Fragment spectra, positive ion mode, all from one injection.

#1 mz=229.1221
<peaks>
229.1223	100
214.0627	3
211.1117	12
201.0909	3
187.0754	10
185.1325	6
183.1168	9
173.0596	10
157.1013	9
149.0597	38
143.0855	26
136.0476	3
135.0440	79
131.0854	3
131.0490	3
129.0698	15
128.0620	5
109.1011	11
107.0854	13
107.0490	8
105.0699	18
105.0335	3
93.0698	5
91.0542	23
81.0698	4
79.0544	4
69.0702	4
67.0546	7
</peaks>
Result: Ion formula C15H17O2+; adduct and structure open. Elutes at 3.9 min.
Peak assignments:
  67.0546 = C5H7+
  69.0702 = C5H9+
  79.0544 = C6H7+
  81.0698 = C6H9+
  91.0542 = C7H7+
  93.0698 = C7H9+
  105.0699 = C8H9+
  107.0490 = C7H7O+
  107.0854 = C8H11+
  109.1011 = C8H13+
  129.0698 = C10H9+
  135.0440 = C8H7O2+
  143.0855 = C11H11+
  149.0597 = C9H9O2+
  157.1013 = C12H13+
  173.0596 = C11H9O2+
  183.1168 = C14H15+
  185.1325 = C14H17+
  187.0754 = C12H11O2+
  211.1117 = C15H15O+
  229.1223 = precursor

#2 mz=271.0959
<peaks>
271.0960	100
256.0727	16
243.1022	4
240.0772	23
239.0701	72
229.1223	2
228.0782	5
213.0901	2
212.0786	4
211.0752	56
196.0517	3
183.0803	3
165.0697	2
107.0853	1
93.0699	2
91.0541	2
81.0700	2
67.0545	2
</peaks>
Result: Ion C16H15O4+, likely [M+H]+ of C16H14O4; structure open. Elutes at 3.9 min.
Peak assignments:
  211.0752 = C14H11O2+
  239.0701 = C15H11O3+
  240.0772 = C15H12O3+•
  243.1022 = C15H15O3+
  256.0727 = C15H12O4+•
  271.0960 = precursor
Possible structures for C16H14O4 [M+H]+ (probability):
  COc1cc(O)c2c(ccc3cc(OC)c(O)cc32)c1 (in silico), p=0.07
  3,5-dimethoxy-2,7-phenanthrenediol, COc1cc2c(ccc3cc(O)cc(OC)c32)cc1O, p=0.06
  COc1cc(O)c2c(ccc3cc(O)c(OC)cc32)c1 (in silico), p=0.03
  none of these, p=0.84

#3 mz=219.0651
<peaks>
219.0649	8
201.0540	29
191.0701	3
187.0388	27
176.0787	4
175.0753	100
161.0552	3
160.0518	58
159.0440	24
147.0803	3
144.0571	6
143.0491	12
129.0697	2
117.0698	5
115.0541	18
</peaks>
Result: Ion formula C12H11O4+; adduct and structure open. Elutes at 3.9 min.
Peak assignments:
  115.0541 = C9H7+
  117.0698 = C9H9+
  143.0491 = C10H7O+
  159.0440 = C10H7O2+
  160.0518 = C10H8O2+•
  175.0753 = C11H11O2+
  187.0388 = C11H7O3+
  201.0540 = C12H9O3+
  219.0649 = precursor

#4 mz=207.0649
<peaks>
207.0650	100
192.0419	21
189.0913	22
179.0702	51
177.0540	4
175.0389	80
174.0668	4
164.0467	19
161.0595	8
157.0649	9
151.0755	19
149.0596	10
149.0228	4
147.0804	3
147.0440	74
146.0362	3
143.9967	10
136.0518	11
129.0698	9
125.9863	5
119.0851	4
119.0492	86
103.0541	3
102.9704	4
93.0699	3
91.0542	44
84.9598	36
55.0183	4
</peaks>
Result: Ion formula C11H11O4+; adduct and structure open. Elutes at 3.9 min.
Peak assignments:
  55.0183 = C3H3O+
  91.0542 = C7H7+
  119.0492 = C8H7O+
  119.0851 = C9H11+
  129.0698 = C10H9+
  136.0518 = C8H8O2+•
  147.0440 = C9H7O2+
  149.0228 = C8H5O3+
  149.0596 = C9H9O2+
  151.0755 = C9H11O2+
  161.0595 = C10H9O2+
  164.0467 = C9H8O3+•
  175.0389 = C10H7O3+
  177.0540 = C10H9O3+
  179.0702 = C10H11O3+
  192.0419 = C10H8O4+•
  207.0650 = precursor

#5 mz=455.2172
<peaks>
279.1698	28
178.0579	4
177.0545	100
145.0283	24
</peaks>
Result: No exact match. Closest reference: Diferuloyl putrescine, COc1cc(C=CC(=O)NCCCCNC(=O)C=Cc2ccc(O)c(OC)c2)ccc1O ([M+H]+ 441.2020), shifted by +14.0157 (+CH2). Likely C25H30N2O6, observed as [M+H]+. Reads as one more CH2 (methylated form or homolog). The formula is firmer than the structure. Elutes at 4.0 min.
Peak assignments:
  145.0283 = C9H5O2+
  177.0545 = C10H9O3+
  279.1698 = C15H23N2O3+

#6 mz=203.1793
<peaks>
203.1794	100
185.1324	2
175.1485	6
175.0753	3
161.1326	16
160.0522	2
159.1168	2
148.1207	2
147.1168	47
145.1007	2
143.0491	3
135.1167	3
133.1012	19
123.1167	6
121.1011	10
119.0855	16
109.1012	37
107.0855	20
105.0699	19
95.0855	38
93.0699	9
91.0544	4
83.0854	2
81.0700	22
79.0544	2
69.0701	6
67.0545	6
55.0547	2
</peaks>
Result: Ion formula C15H23+; adduct and structure open. Elutes at 4.0 min.
Peak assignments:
  55.0547 = C4H7+
  67.0545 = C5H7+
  69.0701 = C5H9+
  79.0544 = C6H7+
  81.0700 = C6H9+
  91.0544 = C7H7+
  93.0699 = C7H9+
  95.0855 = C7H11+
  105.0699 = C8H9+
  107.0855 = C8H11+
  109.1012 = C8H13+
  119.0855 = C9H11+
  121.1011 = C9H13+
  123.1167 = C9H15+
  133.1012 = C10H13+
  135.1167 = C10H15+
  145.1007 = C11H13+
  147.1168 = C11H15+
  161.1326 = C12H17+
  175.1485 = C13H19+
  203.1794 = precursor

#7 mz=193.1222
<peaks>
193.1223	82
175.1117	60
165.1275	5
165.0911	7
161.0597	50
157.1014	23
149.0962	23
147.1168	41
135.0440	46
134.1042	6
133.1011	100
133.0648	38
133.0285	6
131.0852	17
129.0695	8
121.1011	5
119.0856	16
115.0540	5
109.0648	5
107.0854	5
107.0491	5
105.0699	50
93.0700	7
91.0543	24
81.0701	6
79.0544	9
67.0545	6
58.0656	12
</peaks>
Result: Ion formula C12H17O2+; adduct and structure open. Elutes at 4.0 min.
Peak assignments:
  67.0545 = C5H7+
  79.0544 = C6H7+
  81.0701 = C6H9+
  91.0543 = C7H7+
  93.0700 = C7H9+
  105.0699 = C8H9+
  107.0491 = C7H7O+
  107.0854 = C8H11+
  109.0648 = C7H9O+
  115.0540 = C9H7+
  119.0856 = C9H11+
  121.1011 = C9H13+
  129.0695 = C10H9+
  131.0852 = C10H11+
  133.0648 = C9H9O+
  133.1011 = C10H13+
  135.0440 = C8H7O2+
  147.1168 = C11H15+
  149.0962 = C10H13O+
  157.1014 = C12H13+
  165.0911 = C10H13O2+
  165.1275 = C11H17O+
  175.1117 = C12H15O+
  193.1223 = precursor
Possible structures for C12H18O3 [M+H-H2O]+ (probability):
  Jasmonic acid, CCC=CCC1C(=O)CCC1CC(=O)O, p=0.11
  none of these, p=0.89

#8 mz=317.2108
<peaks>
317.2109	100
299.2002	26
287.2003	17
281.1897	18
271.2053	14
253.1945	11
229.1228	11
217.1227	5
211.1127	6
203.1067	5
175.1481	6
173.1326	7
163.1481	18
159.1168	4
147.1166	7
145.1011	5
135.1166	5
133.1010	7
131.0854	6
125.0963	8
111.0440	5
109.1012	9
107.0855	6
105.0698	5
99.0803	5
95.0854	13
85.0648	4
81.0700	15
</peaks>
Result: Ion C20H29O3+, likely [M+H]+ of C20H28O3; structure open. Elutes at 4.1 min.
Peak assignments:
  81.0700 = C6H9+
  85.0648 = C5H9O+
  95.0854 = C7H11+
  99.0803 = C6H11O+
  105.0698 = C8H9+
  107.0855 = C8H11+
  109.1012 = C8H13+
  111.0440 = C6H7O2+
  125.0963 = C8H13O+
  131.0854 = C10H11+
  133.1010 = C10H13+
  135.1166 = C10H15+
  145.1011 = C11H13+
  147.1166 = C11H15+
  159.1168 = C12H15+
  163.1481 = C12H19+
  173.1326 = C13H17+
  175.1481 = C13H19+
  203.1067 = C13H15O2+
  217.1227 = C14H17O2+
  229.1228 = C15H17O2+
  253.1945 = C19H25+
  271.2053 = C19H27O+
  281.1897 = C20H25O+
  287.2003 = C19H27O2+
  299.2002 = C20H27O2+
  317.2109 = precursor

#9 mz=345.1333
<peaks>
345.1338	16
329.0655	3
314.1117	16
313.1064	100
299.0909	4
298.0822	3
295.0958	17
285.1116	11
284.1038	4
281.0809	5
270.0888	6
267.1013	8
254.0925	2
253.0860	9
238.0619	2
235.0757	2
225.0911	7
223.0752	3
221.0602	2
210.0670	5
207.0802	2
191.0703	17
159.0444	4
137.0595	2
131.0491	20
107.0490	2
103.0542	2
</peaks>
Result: Ion formula C19H21O6+; adduct and structure open. Elutes at 4.1 min.
Peak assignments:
  131.0491 = C9H7O+
  191.0703 = C11H11O3+
  225.0911 = C15H13O2+
  253.0860 = C16H13O3+
  267.1013 = C17H15O3+
  281.0809 = C17H13O4+
  285.1116 = C17H17O4+
  295.0958 = C18H15O4+
  313.1064 = C18H17O5+
  345.1338 = precursor

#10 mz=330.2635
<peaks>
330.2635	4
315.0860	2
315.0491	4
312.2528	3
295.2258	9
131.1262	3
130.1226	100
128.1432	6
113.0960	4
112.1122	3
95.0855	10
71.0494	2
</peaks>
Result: Ion formula C18H36NO4+; adduct and structure open. Elutes at 4.1 min.
Peak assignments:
  95.0855 = C7H11+
  113.0960 = C7H13O+
  128.1432 = C8H18N+
  130.1226 = C7H16NO+
  295.2258 = C18H31O3+
  330.2635 = precursor

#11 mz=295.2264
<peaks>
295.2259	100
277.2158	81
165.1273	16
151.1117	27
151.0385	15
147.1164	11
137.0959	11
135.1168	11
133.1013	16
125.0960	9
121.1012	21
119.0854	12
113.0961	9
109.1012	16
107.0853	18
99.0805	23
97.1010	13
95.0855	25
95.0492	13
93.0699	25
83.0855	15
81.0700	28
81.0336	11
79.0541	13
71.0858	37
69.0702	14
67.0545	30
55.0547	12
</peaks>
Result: Ion formula C18H31O3+; adduct and structure open. Elutes at 4.1 min.
Peak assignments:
  55.0547 = C4H7+
  67.0545 = C5H7+
  69.0702 = C5H9+
  71.0858 = C5H11+
  79.0541 = C6H7+
  81.0336 = C5H5O+
  81.0700 = C6H9+
  83.0855 = C6H11+
  93.0699 = C7H9+
  95.0492 = C6H7O+
  95.0855 = C7H11+
  97.1010 = C7H13+
  99.0805 = C6H11O+
  107.0853 = C8H11+
  109.1012 = C8H13+
  113.0961 = C7H13O+
  119.0854 = C9H11+
  121.1012 = C9H13+
  125.0960 = C8H13O+
  133.1013 = C10H13+
  135.1168 = C10H15+
  137.0959 = C9H13O+
  147.1164 = C11H15+
  151.1117 = C10H15O+
  165.1273 = C11H17O+
  277.2158 = C18H29O2+
  295.2259 = precursor

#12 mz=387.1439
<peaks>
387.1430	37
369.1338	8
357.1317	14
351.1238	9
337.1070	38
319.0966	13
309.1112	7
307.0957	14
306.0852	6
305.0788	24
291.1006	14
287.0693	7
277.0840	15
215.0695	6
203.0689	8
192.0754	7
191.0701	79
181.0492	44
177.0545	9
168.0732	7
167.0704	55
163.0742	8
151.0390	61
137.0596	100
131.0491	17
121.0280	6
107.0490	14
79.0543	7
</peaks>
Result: Ion formula C21H23O7+; adduct and structure open. Elutes at 4.1 min.
Peak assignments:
  79.0543 = C6H7+
  107.0490 = C7H7O+
  121.0280 = C7H5O2+
  131.0491 = C9H7O+
  137.0596 = C8H9O2+
  151.0390 = C8H7O3+
  167.0704 = C9H11O3+
  177.0545 = C10H9O3+
  181.0492 = C9H9O4+
  191.0701 = C11H11O3+
  215.0695 = C13H11O3+
  287.0693 = C19H11O3+
  291.1006 = C19H15O3+
  307.0957 = C19H15O4+
  309.1112 = C19H17O4+
  319.0966 = C20H15O4+
  337.1070 = C20H17O5+
  351.1238 = C21H19O5+
  357.1317 = C20H21O6+
  369.1338 = C21H21O6+
  387.1430 = precursor

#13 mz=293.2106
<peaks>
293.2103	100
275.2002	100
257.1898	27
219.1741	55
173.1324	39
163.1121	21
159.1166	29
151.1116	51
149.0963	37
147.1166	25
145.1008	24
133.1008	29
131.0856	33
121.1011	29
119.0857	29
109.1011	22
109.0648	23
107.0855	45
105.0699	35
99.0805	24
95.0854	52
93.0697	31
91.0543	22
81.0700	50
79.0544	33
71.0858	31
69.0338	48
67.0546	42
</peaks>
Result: Ion formula C18H29O3+; adduct and structure open. Elutes at 4.1 min.
Peak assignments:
  67.0546 = C5H7+
  69.0338 = C4H5O+
  71.0858 = C5H11+
  79.0544 = C6H7+
  81.0700 = C6H9+
  91.0543 = C7H7+
  93.0697 = C7H9+
  95.0854 = C7H11+
  99.0805 = C6H11O+
  105.0699 = C8H9+
  107.0855 = C8H11+
  109.0648 = C7H9O+
  109.1011 = C8H13+
  119.0857 = C9H11+
  121.1011 = C9H13+
  131.0856 = C10H11+
  133.1008 = C10H13+
  145.1008 = C11H13+
  147.1166 = C11H15+
  149.0963 = C10H13O+
  151.1116 = C10H15O+
  159.1166 = C12H15+
  163.1121 = C11H15O+
  173.1324 = C13H17+
  219.1741 = C15H23O+
  257.1898 = C18H25O+
  275.2002 = C18H27O2+
  293.2103 = precursor

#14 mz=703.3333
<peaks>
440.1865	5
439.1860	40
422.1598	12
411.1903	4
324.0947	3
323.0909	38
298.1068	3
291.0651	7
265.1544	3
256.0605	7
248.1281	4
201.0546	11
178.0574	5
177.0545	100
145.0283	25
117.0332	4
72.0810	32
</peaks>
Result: Ion C38H47N4O9+, likely [M+H]+ of C38H46N4O9; structure open. Elutes at 4.1 min.
Peak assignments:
  72.0810 = C4H10N+
  145.0283 = C9H5O2+
  177.0545 = C10H9O3+
  201.0546 = C12H9O3+
  256.0605 = C14H10NO4+
  291.0651 = C18H11O4+
  323.0909 = C19H15O5+
  411.1903 = C23H27N2O5+
  422.1598 = C24H24NO6+
  439.1860 = C24H27N2O6+

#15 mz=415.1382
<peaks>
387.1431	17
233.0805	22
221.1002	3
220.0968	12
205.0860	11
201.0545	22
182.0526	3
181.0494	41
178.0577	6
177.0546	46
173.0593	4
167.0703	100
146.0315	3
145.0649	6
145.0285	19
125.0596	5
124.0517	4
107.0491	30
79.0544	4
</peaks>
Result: Ion formula C22H23O8+; adduct and structure open. Elutes at 4.2 min.
Peak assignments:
  107.0491 = C7H7O+
  125.0596 = C7H9O2+
  145.0285 = C9H5O2+
  145.0649 = C10H9O+
  167.0703 = C9H11O3+
  177.0546 = C10H9O3+
  181.0494 = C9H9O4+
  201.0545 = C12H9O3+
  205.0860 = C12H13O3+
  233.0805 = C13H13O4+
  387.1431 = C21H23O7+
Possible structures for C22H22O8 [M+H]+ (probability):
  COc1cc(C=C(C=O)C(C=O)=Cc2cc(OC)c(O)c(OC)c2)cc(OC)c1O, p=0.25
  none of these, p=0.75

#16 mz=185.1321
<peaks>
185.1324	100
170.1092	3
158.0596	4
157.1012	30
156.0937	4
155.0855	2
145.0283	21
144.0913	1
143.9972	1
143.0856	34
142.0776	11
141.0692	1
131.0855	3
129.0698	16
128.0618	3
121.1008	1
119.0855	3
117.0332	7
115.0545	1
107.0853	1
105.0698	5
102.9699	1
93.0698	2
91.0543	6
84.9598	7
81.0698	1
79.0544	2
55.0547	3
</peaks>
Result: Ion formula C14H17+; adduct and structure open. Elutes at 4.2 min.
Peak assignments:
  55.0547 = C4H7+
  79.0544 = C6H7+
  91.0543 = C7H7+
  93.0698 = C7H9+
  105.0698 = C8H9+
  119.0855 = C9H11+
  129.0698 = C10H9+
  131.0855 = C10H11+
  142.0776 = C11H10+•
  143.0856 = C11H11+
  155.0855 = C12H11+
  156.0937 = C12H12+•
  157.1012 = C12H13+
  185.1324 = precursor

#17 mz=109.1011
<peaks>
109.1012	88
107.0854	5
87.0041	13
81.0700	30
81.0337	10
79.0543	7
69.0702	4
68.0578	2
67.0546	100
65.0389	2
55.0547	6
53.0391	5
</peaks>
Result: Ion formula C8H13+; adduct and structure open. Elutes at 4.2 min.
Peak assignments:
  53.0391 = C4H5+
  55.0547 = C4H7+
  67.0546 = C5H7+
  69.0702 = C5H9+
  79.0543 = C6H7+
  81.0700 = C6H9+
  109.1012 = precursor

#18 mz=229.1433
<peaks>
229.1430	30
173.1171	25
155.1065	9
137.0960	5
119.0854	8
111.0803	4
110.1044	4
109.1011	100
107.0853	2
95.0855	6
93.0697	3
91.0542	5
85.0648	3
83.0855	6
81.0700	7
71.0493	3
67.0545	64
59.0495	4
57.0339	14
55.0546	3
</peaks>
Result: Ion C12H21O4+, likely [M+H]+ of C12H20O4; structure open. Elutes at 4.2 min.
Peak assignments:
  57.0339 = C3H5O+
  59.0495 = C3H7O+
  67.0545 = C5H7+
  81.0700 = C6H9+
  83.0855 = C6H11+
  91.0542 = C7H7+
  95.0855 = C7H11+
  109.1011 = C8H13+
  111.0803 = C7H11O+
  119.0854 = C9H11+
  137.0960 = C9H13O+
  155.1065 = C9H15O2+
  173.1171 = C9H17O3+
  229.1430 = precursor

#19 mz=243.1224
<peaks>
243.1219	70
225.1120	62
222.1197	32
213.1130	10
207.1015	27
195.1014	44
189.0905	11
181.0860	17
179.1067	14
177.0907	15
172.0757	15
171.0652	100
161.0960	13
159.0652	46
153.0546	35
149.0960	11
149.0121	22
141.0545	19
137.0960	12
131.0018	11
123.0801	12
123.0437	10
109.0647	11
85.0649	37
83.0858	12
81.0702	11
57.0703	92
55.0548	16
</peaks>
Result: Ion C12H19O5+, likely [M+H]+ of C12H18O5; structure open. Elutes at 4.2 min.
Peak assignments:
  55.0548 = C4H7+
  57.0703 = C4H9+
  81.0702 = C6H9+
  83.0858 = C6H11+
  85.0649 = C5H9O+
  109.0647 = C7H9O+
  123.0437 = C7H7O2+
  123.0801 = C8H11O+
  137.0960 = C9H13O+
  141.0545 = C7H9O3+
  149.0960 = C10H13O+
  153.0546 = C8H9O3+
  159.0652 = C7H11O4+
  161.0960 = C11H13O+
  171.0652 = C8H11O4+
  177.0907 = C11H13O2+
  179.1067 = C11H15O2+
  181.0860 = C10H13O3+
  189.0905 = C12H13O2+
  195.1014 = C11H15O3+
  207.1015 = C12H15O3+
  213.1130 = C11H17O4+
  225.1120 = C12H17O4+
  243.1219 = precursor
Possible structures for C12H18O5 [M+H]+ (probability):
  CCC(C)C(O)=C1C(=O)OC(C)C(CO)C1=O, p=0.15
  none of these, p=0.85

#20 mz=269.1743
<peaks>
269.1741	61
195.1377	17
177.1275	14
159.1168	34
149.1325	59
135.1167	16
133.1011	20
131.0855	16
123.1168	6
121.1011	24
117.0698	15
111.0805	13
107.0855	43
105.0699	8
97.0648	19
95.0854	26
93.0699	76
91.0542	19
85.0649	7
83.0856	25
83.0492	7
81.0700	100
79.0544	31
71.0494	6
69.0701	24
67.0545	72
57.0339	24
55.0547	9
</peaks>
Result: Ion formula C15H25O4+; adduct and structure open. Elutes at 4.2 min.
Peak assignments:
  55.0547 = C4H7+
  57.0339 = C3H5O+
  67.0545 = C5H7+
  69.0701 = C5H9+
  71.0494 = C4H7O+
  79.0544 = C6H7+
  81.0700 = C6H9+
  83.0492 = C5H7O+
  83.0856 = C6H11+
  85.0649 = C5H9O+
  91.0542 = C7H7+
  93.0699 = C7H9+
  95.0854 = C7H11+
  97.0648 = C6H9O+
  105.0699 = C8H9+
  107.0855 = C8H11+
  111.0805 = C7H11O+
  117.0698 = C9H9+
  121.1011 = C9H13+
  123.1168 = C9H15+
  131.0855 = C10H11+
  133.1011 = C10H13+
  135.1167 = C10H15+
  149.1325 = C11H17+
  159.1168 = C12H15+
  177.1275 = C12H17O+
  195.1377 = C12H19O2+
  269.1741 = precursor

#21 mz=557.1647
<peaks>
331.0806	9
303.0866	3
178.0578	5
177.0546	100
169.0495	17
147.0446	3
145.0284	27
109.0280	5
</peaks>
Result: Ion formula C28H29O12+; adduct and structure open. Likely class: Cinnamic acids and derivatives. Elutes at 4.2 min.
Peak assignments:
  109.0280 = C6H5O2+
  145.0284 = C9H5O2+
  169.0495 = C8H9O4+
  177.0546 = C10H9O3+
  331.0806 = C17H15O7+

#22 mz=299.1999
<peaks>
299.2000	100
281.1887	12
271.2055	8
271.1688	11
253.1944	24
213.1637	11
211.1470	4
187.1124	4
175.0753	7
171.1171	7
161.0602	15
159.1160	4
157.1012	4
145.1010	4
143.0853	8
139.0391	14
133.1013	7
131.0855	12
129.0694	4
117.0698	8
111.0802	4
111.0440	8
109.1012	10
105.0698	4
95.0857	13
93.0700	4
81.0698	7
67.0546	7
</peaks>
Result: Ion formula C20H27O2+; adduct and structure open. Elutes at 4.2 min.
Peak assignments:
  67.0546 = C5H7+
  81.0698 = C6H9+
  93.0700 = C7H9+
  95.0857 = C7H11+
  105.0698 = C8H9+
  109.1012 = C8H13+
  111.0440 = C6H7O2+
  111.0802 = C7H11O+
  117.0698 = C9H9+
  129.0694 = C10H9+
  131.0855 = C10H11+
  133.1013 = C10H13+
  143.0853 = C11H11+
  145.1010 = C11H13+
  157.1012 = C12H13+
  159.1160 = C12H15+
  161.0602 = C10H9O2+
  171.1171 = C13H15+
  175.0753 = C11H11O2+
  187.1124 = C13H15O+
  213.1637 = C16H21+
  253.1944 = C19H25+
  271.1688 = C18H23O2+
  271.2055 = C19H27O+
  299.2000 = precursor

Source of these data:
Source given for the study: C57BL/6N
Acquired on: Q Exactive
Preparation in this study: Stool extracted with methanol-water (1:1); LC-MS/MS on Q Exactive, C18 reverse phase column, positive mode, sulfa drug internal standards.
Latitude and longitude as deposited: 42.06 N, 87.67 W
Material: rodent bedding
Extract: methanol-water (1:1)
Time: post stress
Method: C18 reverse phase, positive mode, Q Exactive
Project: ONR Primary - Stool
Tags: sleep, GNPS, ONR, Stool, Metabolomics
